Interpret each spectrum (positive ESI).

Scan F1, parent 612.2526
Top (>50%): 203.1029 [C8H15N2O4+] 217.0823 [C8H13N2O5+] 231.0980 [C9H15N2O5+] | High (20-50%): 166.0865 [C9H12NO2+] 189.0873 [C7H13N2O4+] 267.1343 [C13H19N2O4+] 346.1247 [C13H20N3O8+] 364.1515 [C17H22N3O6+] | Mid (5-20%): 129.1024 [C6H13N2O+] 447.1719 [C17H27N4O10+ loss of C9H11NO2]
Annotation?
Likely formula C26H37N5O12 ([M+H]+, ion C26H38N5O12+). Class: Carboxylic acids and derivatives. RT = 1.9 min.
Ranked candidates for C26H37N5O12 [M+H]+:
12% CC(O)C(N)C(=O)NC(CCC(=O)O)C(=O)NC(CC(=O)O)C(=O)NC(C(=O)NC(Cc1ccccc1)C(=O)O)C(C)O (in silico)
88% something else

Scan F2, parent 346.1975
Top (>50%): 201.1236 [C9H17N2O3+ loss of C6H11NO3] 229.1187 [C10H17N2O4+ loss of C5H11NO2] 233.1136 [C9H17N2O5+ loss of C6H11NO] | High (20-50%): 183.1131 [C9H15N2O2+ loss of C6H13NO4] 187.1079 [C8H15N2O3+ loss of C7H13NO3] 329.1136 | Mid (5-20%): 118.0863 [C5H12NO2+] 157.1338 [C8H17N2O+ loss of C7H11NO5] 215.1030 [C9H15N2O4+ loss of C6H13NO2] 311.1029
Which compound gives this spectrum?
Likely formula C15H27N3O6 ([M+H]+, ion C15H28N3O6+). RT = 1.9 min

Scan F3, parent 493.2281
Top (>50%): 136.0759 [C8H10NO+] | High (20-50%): 116.0708 [C5H10NO2+] 213.1236 [C10H17N2O3+] 279.1343 [C14H19N2O4+] | Mid (5-20%): 141.1024 [C7H13N2O+] 169.0974 [C8H13N2O2+] 214.1272 215.1030 [C9H15N2O4+] 284.1609 [C13H22N3O4+] | Low (<5%): 129.1023 [C6H13N2O+]
Annotation?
Likely formula C23H32N4O8 ([M+H]+, ion C23H33N4O8+). RT = 2.1 min

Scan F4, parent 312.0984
Top (>50%): 294.0876 [C16H12N3O3+ loss of H2O] 312.0983 [C16H14N3O4+ precursor] | High (20-50%): 266.0927 [C15H12N3O2+ loss of CH2O2] | Mid (5-20%): 268.1084 [C15H14N3O2+ loss of CO2] 295.0912 | Low (<5%): 169.1337 188.0708 [C11H10NO2+ loss of C5H4N2O2]
Best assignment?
Likely formula C16H13N3O4 ([M+H]+, ion C16H14N3O4+). RT = 2.1 min.
Ranked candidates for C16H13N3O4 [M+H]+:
36% Cc1nc2c(N)c3nc(C)c(C(=O)O)cc3cc2cc1C(=O)O
3% COc1ccn2c3c(nc2c1)-c1[nH]c(=O)c(C(=O)O)cc1CC3
61% something else

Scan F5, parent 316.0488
Top (>50%): 130.0501 [C5H8NO3+ loss of C7H6O4S] 211.0063 [C9H7O4S+ loss of C3H7NO3] 257.0118 [C10H9O6S+ loss of C2H5NO] | High (20-50%): 168.9957 [C7H5O3S+ loss of C5H9NO4] 184.9906 [C7H5O4S+ loss of C5H9NO3] 274.0384 [C10H12NO6S+ loss of C2H2O] | Mid (5-20%): 192.9957 [C9H5O3S+ loss of C3H9NO4] 252.0329 [C11H10NO4S+ loss of CH2O2 + H2O] 256.0279 [C10H10NO5S+ loss of C2H4O2] 275.1394
Which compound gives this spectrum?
Likely formula C12H13NO7S ([M+H]+, ion C12H14NO7S+). RT = 2.2 min

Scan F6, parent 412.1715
Top (>50%): 394.1617 [C18H24N3O7+ loss of H2O] | High (20-50%): 113.0348 [C4H5N2O2+] 292.1509 [C11H22N3O6+ loss of C7H4O2] 335.1244 [C16H19N2O6+ loss of C2H7NO2] 352.1510 [C16H22N3O6+ loss of C2H4O2] 378.1302 [C17H20N3O7+ loss of CH6O] | Mid (5-20%): 100.0759 [C5H10NO+] 208.0608 [C10H10NO4+] 291.1344 [C15H19N2O4+ loss of C3H7NO4] 395.1641
Identity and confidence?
Likely formula C18H25N3O8 ([M+H]+, ion C18H26N3O8+). Class: Carboxylic acids and derivatives. RT = 2.2 min.
Ranked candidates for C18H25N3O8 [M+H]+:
12% CC(=O)N(O)CCCCC(NC(=O)C(CO)NC(=O)c1ccccc1O)C(=O)O (in silico)
88% something else

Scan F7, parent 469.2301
Top (>50%): 115.0868 [C5H11N2O+] 251.1031 [C12H15N2O4+] | High (20-50%): 219.1344 [C9H19N2O4+] | Mid (5-20%): 100.0759 [C5H10NO+] 233.0925 [C12H13N2O3+] 469.2303 [C21H33N4O8+ precursor] | Low (<5%): 128.0708 [C6H10NO2+] 145.0974 [C6H13N2O2+] 173.1288 [C8H17N2O2+] 252.1065
Best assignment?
Likely formula C21H32N4O8 ([M+H]+, ion C21H33N4O8+). Class: Carboxylic acids and derivatives. RT = 2.3 min

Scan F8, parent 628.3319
Top (>50%): 284.1246 415.2194 [C18H31N4O7+] | High (20-50%): 515.2469 [C21H35N6O9+ loss of C6H11NO] | Mid (5-20%): 129.1024 [C6H13N2O+] 155.0818 [C7H11N2O2+] 186.1239 [C8H16N3O2+] 229.1551 [C11H21N2O3+] 243.1344 398.1666 [C16H24N5O7+] 628.3313 [C27H46N7O10+ precursor]
Which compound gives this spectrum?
Likely formula C27H45N7O10 ([M+H]+, ion C27H46N7O10+). RT = 2.3 min.
Ranked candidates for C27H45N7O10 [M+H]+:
8% CCC(C)C(NC(=O)C(CCC(=O)O)NC(=O)CNC(=O)C1CCCN1C(=O)C(NC(=O)C(N)CC(N)=O)C(C)C)C(=O)O (in silico)
3% CC(C)CC(NC(=O)C(CCC(=O)O)NC(=O)CNC(=O)C1CCCN1C(=O)C(NC(=O)C(N)CC(N)=O)C(C)C)C(=O)O (in silico)
89% something else

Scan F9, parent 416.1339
Top (>50%): 204.1247 [C10H14N5+] | High (20-50%): 136.0620 [C5H6N5+] 416.1335 [C15H23N5O7P+ precursor] | Mid (5-20%): 148.0620 [C6H6N5+] 205.1282 303.1304 398.1227 [C15H21N5O6P+ loss of H2O] | Low (<5%): 127.0867 273.1351 313.0822
Which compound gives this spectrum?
Likely formula C15H22N5O7P ([M+H]+, ion C15H23N5O7P+). Class: Purine nucleotides. RT = 2.3 min.
Ranked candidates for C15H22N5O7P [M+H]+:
13% CC(C)=CCNc1ncnc2c1ncn2C1OC(CO)C(OP(=O)(O)O)C1O (in silico)
3% CC(C)=CCNc1ncnc2c1ncn2C1OC(CO)C(O)C1OP(=O)(O)O (in silico)
84% something else

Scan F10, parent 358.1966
Top (>50%): 116.0708 [C5H10NO2+] | Mid (5-20%): 156.0813 [C11H10N+] 225.1238 [C11H17N2O3+ loss of C5H11NO3] 229.0975 [C13H13N2O2+ loss of C3H15NO4] 229.1550 [C11H21N2O3+ loss of C5H7NO3] 245.1248 285.1238 | Low (<5%): 256.0971 315.1457
Annotation?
Likely formula C16H27N3O6 ([M+H]+, ion C16H28N3O6+). Class: Carboxylic acids and derivatives. RT = 2.4 min.
Ranked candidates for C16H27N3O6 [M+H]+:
5% Glu-Ile-Pro, CCC(C)C(NC(=O)C(N)CCC(=O)O)C(=O)N1CCCC1C(=O)O
5% Glu-Leu-Pro, CC(C)CC(NC(=O)C(N)CCC(=O)O)C(=O)N1CCCC1C(=O)O
90% something else

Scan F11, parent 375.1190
Top (>50%): 313.1187 [C17H17N2O4+ loss of CH2O3] 357.1086 [C18H17N2O6+ loss of H2O] | Mid (5-20%): 267.1131 [C16H15N2O2+ loss of C2H4O5] 285.1237 [C16H17N2O3+ loss of C2H2O4] 293.0924 [C17H13N2O3+ loss of CH6O4] 311.1030 [C17H15N2O4+ loss of CH2O2 + H2O] 313.1014 331.1125 339.0981 [C18H15N2O5+ loss of 2 H2O] 358.1116
Identity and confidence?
Likely formula C18H18N2O7 ([M+H]+, ion C18H19N2O7+). RT = 2.5 min

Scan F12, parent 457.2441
Top (>50%): 263.1395 [C14H19N2O3+ loss of C10H14N2O2] 360.1924 [C19H26N3O4+ loss of C5H7NO] | High (20-50%): 126.0552 [C6H8NO2+] 195.1131 [C10H15N2O2+] 457.2446 [C24H33N4O5+ precursor] | Mid (5-20%): 116.0708 [C5H10NO2+] 167.1182 [C9H15N2O+] 215.1395 [C10H19N2O3+] 229.1551 [C11H21N2O3+] 361.1959
Annotation?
Likely formula C24H32N4O5 ([M+H]+, ion C24H33N4O5+). RT = 2.5 min.
Ranked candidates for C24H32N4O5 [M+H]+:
21% O=C(O)C(Cc1ccccc1)NC(=O)C1CCCN1C(=O)C1CCCN1C(=O)C1CCCN1 (in silico)
79% something else

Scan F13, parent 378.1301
Top (>50%): 147.0919 [C9H11N2+] 175.0870 [C10H11N2O+] 291.1345 [C15H19N2O4+ loss of C2HNO3] 335.1244 [C16H19N2O6+ loss of HNCO] | High (20-50%): 159.0919 [C10H11N2+] 173.1076 [C11H13N2+] 217.0975 [C12H13N2O2+ loss of C5H7NO5] 219.0771 [C11H11N2O3+ loss of C6H9NO4] 244.0965 [C14H14NO3+ loss of C3H6N2O4] 247.1449 [C14H19N2O2+ loss of C3HNO5]
Annotation?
Composition C17H20N3O7+; not identified further. This ion alone may not settle the call. RT = 2.7 min

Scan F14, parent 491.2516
Top (>50%): 217.1340 [C13H17N2O+] 227.1030 [C10H15N2O4+] 344.1823 [C15H26N3O6+ loss of C9H9NO] | High (20-50%): 120.0810 [C8H10N+] 229.1187 [C10H17N2O4+] 245.1288 [C14H17N2O2+] 374.1717 [C19H24N3O5+ loss of C5H11NO2] 491.2514 [C24H35N4O7+ precursor] | Mid (5-20%): 116.0708 [C5H10NO2+] 199.1081 [C9H15N2O3+]
Best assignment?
Likely formula C24H34N4O7 ([M+H]+, ion C24H35N4O7+). Class: Polypeptides. RT = 2.9 min.
Ranked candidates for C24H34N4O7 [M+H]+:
23% CC(C)C(NC(=O)C(CCC(=O)O)NC(=O)C1CCCN1C(=O)C(N)Cc1ccccc1)C(=O)O (in silico)
77% something else

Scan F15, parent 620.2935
Top (>50%): 263.1395 [C14H19N2O3+] | High (20-50%): 166.0866 [C9H12NO2+] | Mid (5-20%): 120.0810 [C8H10N+] 129.1025 [C6H13N2O+] 201.1236 [C9H17N2O3+] 209.0923 [C10H13N2O3+] 229.1187 [C10H17N2O4+] 264.1429 | Low (<5%): 181.0974 229.1554
What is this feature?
Composition C29H42N5O10+; not identified further. RT = 2.9 min

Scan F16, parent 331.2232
Top (>50%): 145.0974 [C6H13N2O2+ loss of C10H18O3] | High (20-50%): 100.0758 [C5H10NO+] | Mid (5-20%): 123.1170 [C9H15+] 151.1119 [C10H15O+ loss of C6H16N2O4] 169.1226 [C10H17O2+ loss of C6H14N2O3] 171.0766 [C7H11N2O3+ loss of C9H20O2] 172.0970 [C8H14NO3+ loss of C8H17NO2] 313.0937 313.2125 [C16H29N2O4+ loss of H2O] 331.2233 [C16H31N2O5+ precursor]
Which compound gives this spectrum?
Likely formula C16H30N2O5 ([M+H]+, ion C16H31N2O5+). Class: Carboxylic acids and derivatives. RT = 2.9 min

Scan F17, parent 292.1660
Top (>50%): 201.1026 [C12H13N2O+ loss of C3H9NO2] | High (20-50%): 130.0654 [C9H8N+ loss of C6H14N2O3] 188.0709 [C11H10NO2+ loss of C4H12N2O] 205.0976 [C11H13N2O2+ loss of C4H9NO] 229.0976 [C13H13N2O2+ loss of C2H9NO] 247.1082 [C13H15N2O3+ loss of C2H7N] | Mid (5-20%): 159.0920 [C10H11N2+ loss of C5H11NO3] 187.0869 [C11H11N2O+ loss of C4H11NO2] | Low (<5%): 202.1060 246.0221
Which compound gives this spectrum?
Likely formula C15H18N2O3 ([M+NH4]+, ion C15H22N3O3+). Class: Carboxylic acids and derivatives. RT = 2.9 min

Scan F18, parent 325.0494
Top (>50%): 232.0068 [C11H6NO3S+ loss of C2H7NO3] | Mid (5-20%): 206.0275 [C10H8NO2S+ loss of C3H5NO4] 222.0224 [C10H8NO3S+ loss of C3H5NO3] 233.0104 307.0390 [C13H11N2O5S+ loss of H2O] | Low (<5%): 112.0396 178.0325 [C9H8NOS+ loss of C4H5NO5] 204.0119 261.0334 279.0437
Best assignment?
Likely formula C13H12N2O6S ([M+H]+, ion C13H13N2O6S+). Class: Carboxylic acids and derivatives. RT = 3.0 min

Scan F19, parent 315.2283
Top (>50%): 129.1024 [C6H13N2O+ loss of C10H18O3] | Mid (5-20%): 155.0818 [C7H11N2O2+ loss of C9H20O2] 169.1226 [C10H17O2+ loss of C6H14N2O2] 297.2178 [C16H29N2O3+ loss of H2O] 315.2283 [C16H31N2O4+ precursor] | Low (<5%): 130.1058 185.1289 [C9H17N2O2+ loss of C7H14O2] 279.2072
What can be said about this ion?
Likely formula C16H30N2O4 ([M+H]+, ion C16H31N2O4+). RT = 3.1 min

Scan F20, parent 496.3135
Top (>50%): 268.1660 [C13H22N3O3+] 353.2554 [C18H33N4O3+ loss of C6H9NO3] | High (20-50%): 381.2504 [C19H33N4O4+ loss of C5H9NO2] | Mid (5-20%): 116.0708 [C5H10NO2+] 155.0818 [C7H11N2O2+] 183.1495 [C10H19N2O+] 211.1445 [C11H19N2O2+] 240.1710 [C12H22N3O2+] 383.2296 [C18H31N4O5+ loss of C6H11NO] 496.3142 [C24H42N5O6+ precursor]
What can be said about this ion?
Likely formula C24H41N5O6 ([M+H]+, ion C24H42N5O6+). Class: Polypeptides. RT = 3.1 min

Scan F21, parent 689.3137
Top (>50%): 340.1509 [C15H22N3O6+] 383.1932 411.1881 | High (20-50%): 116.0708 [C5H10NO2+] 136.0759 [C8H10NO+] 225.1237 [C11H17N2O3+] | Mid (5-20%): 197.1287 [C10H17N2O2+] 279.1342 341.1539 412.1907
Best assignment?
Likely formula C32H44N6O11 ([M+H]+, ion C32H45N6O11+). Class: Polypeptides. RT = 3.1 min

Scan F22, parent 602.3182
Top (>50%): 120.0810 [C8H10N+] 233.1652 [C14H21N2O+] 294.1817 [C15H24N3O3+] | High (20-50%): 116.0708 [C5H10NO2+] 263.1394 [C14H19N2O3+] | Mid (5-20%): 209.0924 [C10H13N2O3+] 211.1444 [C11H19N2O2+] 322.1765 [C16H24N3O4+] 441.2507 487.2557 [C25H35N4O6+ loss of C5H9NO2]
Annotation?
Likely formula C30H43N5O8 ([M+H]+, ion C30H44N5O8+). Class: Polypeptides. RT = 3.4 min

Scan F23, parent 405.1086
Top (>50%): 270.0402 [C12H10F2NO2S+ loss of C8H9NO] 288.0508 [C12H12F2NO3S+ loss of C8H7N] | High (20-50%): 244.0609 [C11H12F2NOS+ loss of C9H7NO2] 405.1089 [C20H19F2N2O3S+ precursor] | Mid (5-20%): 242.0451 [C11H10F2NOS+ loss of C9H9NO2] 271.0435 289.0542
Which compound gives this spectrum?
Best formula C20H18F2N2O3S as [M+H]+; not identified further. RT = 3.5 min

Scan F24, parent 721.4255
Top (>50%): 268.1658 [C13H22N3O3+] 383.2294 | High (20-50%): 155.0817 [C7H11N2O2+] 311.2081 339.2032 578.3669 606.3619 | Mid (5-20%): 226.1189 [C10H16N3O3+] 240.1709 [C12H22N3O2+] 407.2658
What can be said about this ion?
Likely formula C34H56N8O9 ([M+H]+, ion C34H57N8O9+). Class: Polypeptides. RT = 3.5 min

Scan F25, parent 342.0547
Top (>50%): 239.0277 [C13H7N2OS+ loss of C3H5NO3] 241.0434 [C13H9N2OS+ loss of C3H3NO3] | High (20-50%): 211.1081 267.0227 285.0332 [C14H9N2O3S+ loss of C2H3NO] 342.0549 [C16H12N3O4S+ precursor] | Mid (5-20%): 160.0218 [C9H6NS+ loss of C7H6N2O4] 208.0635 [C13H8N2O+•] 296.0493 [C15H10N3O2S+ loss of CH2O2] 314.0597 [C15H12N3O3S+ loss of CO]
Best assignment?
Composition C16H12N3O4S+; not identified further. RT = 3.5 min.
Ranked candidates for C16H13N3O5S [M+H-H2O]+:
30% Indolokine A8, O=C(O)CNC(=O)C1=NC(C(=O)O)=C(c2c[nH]c3ccccc23)SC1
70% something else

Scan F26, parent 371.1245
Top (>50%): 354.0978 [C19H16NO6+ loss of NH3] | High (20-50%): 325.1188 [C18H17N2O4+ loss of CH2O2] 342.0978 [C18H16NO6+ loss of CH3N] 371.1244 [C19H19N2O6+ precursor] | Mid (5-20%): 296.0922 [C17H14NO4+ loss of C2H5NO2] 308.0922 [C18H14NO4+ loss of CH5NO2] 310.1079 [C18H16NO4+ loss of CH3NO2] 316.0821 [C16H14NO6+ loss of C3H5N] 324.0871 [C18H14NO5+ loss of CH5NO] 336.0871 [C19H14NO5+ loss of H2O + NH3]
Annotation?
Composition C19H19N2O6+; not identified further. RT = 3.6 min

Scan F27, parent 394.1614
Top (>50%): 394.1617 [C18H24N3O7+ precursor] | High (20-50%): 100.0759 [C5H10NO+] 162.0553 [C9H8NO2+] 208.0608 [C10H10NO4+ loss of C8H14N2O3] 352.1510 [C16H22N3O6+ loss of C2H2O] | Mid (5-20%): 121.0286 [C7H5O2+] 128.0708 [C6H10NO2+] 142.0865 [C7H12NO2+] 207.0768 [C10H11N2O3+ loss of C8H13NO4] 334.1404 [C16H20N3O5+ loss of C2H4O2]
Best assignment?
Likely formula C18H23N3O7 ([M+H]+, ion C18H24N3O7+). Class: Carboxylic acids and derivatives. RT = 3.8 min.
Ranked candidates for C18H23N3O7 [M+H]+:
16% CC(=O)N(O)CCCCC(NC(=O)C1COC(c2ccccc2O)=N1)C(=O)O (in silico)
84% something else

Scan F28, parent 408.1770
Top (>50%): 352.1508 [C16H22N3O6+ loss of C3H4O] 408.1770 [C19H26N3O7+ precursor] | High (20-50%): 100.0758 [C5H10NO+] 128.0708 [C6H10NO2+] 162.0552 [C9H8NO2+] 208.0607 [C10H10NO4+] | Mid (5-20%): 156.1022 [C8H14NO2+] 207.0768 [C10H11N2O3+] 334.1404 [C16H20N3O5+ loss of C3H6O2] 353.1544
Best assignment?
Likely formula C19H25N3O7 ([M+H]+, ion C19H26N3O7+). Class: Carboxylic acids and derivatives. RT = 4.2 min.
Ranked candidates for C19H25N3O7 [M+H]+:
16% CCC(=O)N(O)CCCCC(NC(=O)C1COC(c2ccccc2O)=N1)C(=O)O (in silico)
84% something else

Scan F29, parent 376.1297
Top (>50%): 201.0662 [C11H9N2O2+ loss of C10H9NO2] 259.0718 [C13H11N2O4+ loss of C8H7N] 348.1349 [C20H18N3O3+ loss of CO] | High (20-50%): 130.0654 [C9H8N+] 158.0604 [C10H8NO+] 231.0769 [C12H11N2O3+ loss of C9H7NO] 286.1343 [C19H16N3+ loss of C2H2O4] 330.1244 [C20H16N3O2+ loss of CH2O2] | Mid (5-20%): 219.0768 [C11H11N2O3+ loss of C10H7NO] 376.1297 [C21H18N3O4+ precursor]
Best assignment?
Likely formula C21H17N3O4 ([M+H]+, ion C21H18N3O4+). RT = 4.3 min

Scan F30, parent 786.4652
Top (>50%): 100.0759 [C5H10NO+] 145.0974 [C6H13N2O2+] 395.3275 [C23H43N2O3+] | High (20-50%): 142.0865 [C7H12NO2+] 171.0766 [C7H11N2O3+] 332.1245 [C16H18N3O5+] 392.1460 [C18H22N3O7+] | Mid (5-20%): 123.0418 251.2372 [C17H31O+] 350.1361
What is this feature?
Composition C41H64N5O10+; not identified further. Class: Carboxylic acids and derivatives. RT = 8.2 min

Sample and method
Organism or sample type: Streptomyces sp.
Instrument: Q Exactive
Method: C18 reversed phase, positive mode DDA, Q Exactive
Extract: methanol
Medium: ISP-2 agar
Time: 14 days
Material: culture extract
Dataset: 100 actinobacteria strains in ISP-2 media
